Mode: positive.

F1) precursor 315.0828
196.052 11
224.047 27
225.053 10
252.042 23
253.049 11 C15H9O4+
254.057 26
257.044 22 C14H9O5+
271.060 52 C15H11O5+
282.052 83
283.024 12
283.056 14
285.040 59 C15H9O6+
300.063 26
315.086 100 precursor
What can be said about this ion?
Level 3: related to the [M+H]+ ion of Obtusin, COc1cc2c(c(O)c1OC)C(=O)c1c(cc(C)c(O)c1OC)C2=O, with -CH2O (-30.0106 Da). That gives C17H14O6 ([M+H]+). The formula is firmer than the structure. RT = 541 s

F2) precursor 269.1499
121.064 44 C8H9O+
149.059 31 C9H9O2+
165.070 47 C13H9+
166.078 22
167.085 36 C13H11+
177.070 29
180.082 22
194.073 47
195.079 21
209.096 25 C15H13O+
211.074 33 C14H11O2+
212.083 73
227.107 100 C15H15O2+
228.110 28
What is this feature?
Formula C18H20O2 ([M+H]+), rings plus double bonds: 9. No structure assigned. RT = 640 s

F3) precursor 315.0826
106.064 8
135.091 20
197.059 15 C13H9O2+
208.051 34
209.057 8
226.061 17
236.047 13
254.058 27
264.041 8
271.059 8 C15H11O5+
282.052 23
285.039 19 C15H9O6+
300.064 8
315.086 100 precursor
Which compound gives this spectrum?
Best formula C17H14O6 as [M+H]+; not identified further. RT = 479 s

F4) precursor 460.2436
102.067 11
120.077 9
129.068 9 C10H9+
131.085 23 C10H11+
133.086 14 C6H13O3+
155.008 15
228.157 15 C12H22NO3+
233.092 16 C10H18O4P+
250.144 23 C14H20NO3+
288.233 28 C19H30NO+
319.227 100 C20H31O3+
320.229 33
385.047 14
460.250 12
Annotation?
Fragments are those of a lysophosphatidylethanolamine. Mass fits LPE 17:4, C22H38NO7P, as [M+H]+. RT = 538 s

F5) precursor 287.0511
160.052 9
170.036 9
171.044 15 C11H7O2+
188.047 33
199.039 20 C12H7O3+
216.041 7
227.034 21 C13H7O4+
244.037 80
245.040 10
255.029 27
259.060 7
272.032 100
273.035 13
287.055 87 precursor
What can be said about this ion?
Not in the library, but it fragments like 3-Hydroxy-4-methoxyxanthone (COc1c(O)ccc2c(=O)c3ccccc3oc12) offset by +43.9898 = +CO2. Ion C15H11O6+, neutral C15H10O6. Treat the relationship as a lead only. RT = 495 s

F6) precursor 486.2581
102.066 17
105.067 11
117.069 34 C9H9+
129.071 13 C10H9+
133.085 13
146.095 8 C10H12N+
155.010 14
171.115 8 C13H15+
271.201 11 C19H27O+
314.250 25 C21H32NO+
345.243 100 C22H33O3+
346.245 26
468.249 10 C24H39NO6P+
486.255 14 precursor
Best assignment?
lysophosphatidylethanolamine; LPE 19:5; C24H40NO7P; [M+H]+. The chain is known only by its carbons and double bonds. RT = 575 s

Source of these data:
Source: Photorhabdus or Xenorhabdus
Mass spectrometer: impact
Preparation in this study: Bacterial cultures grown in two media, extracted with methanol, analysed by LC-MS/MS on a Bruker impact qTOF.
Sample: extract: methanol; material: bacterial culture extract; method: Bruker impact qTOF LC-MS/MS
Dataset: PhotoXeno Thai screen
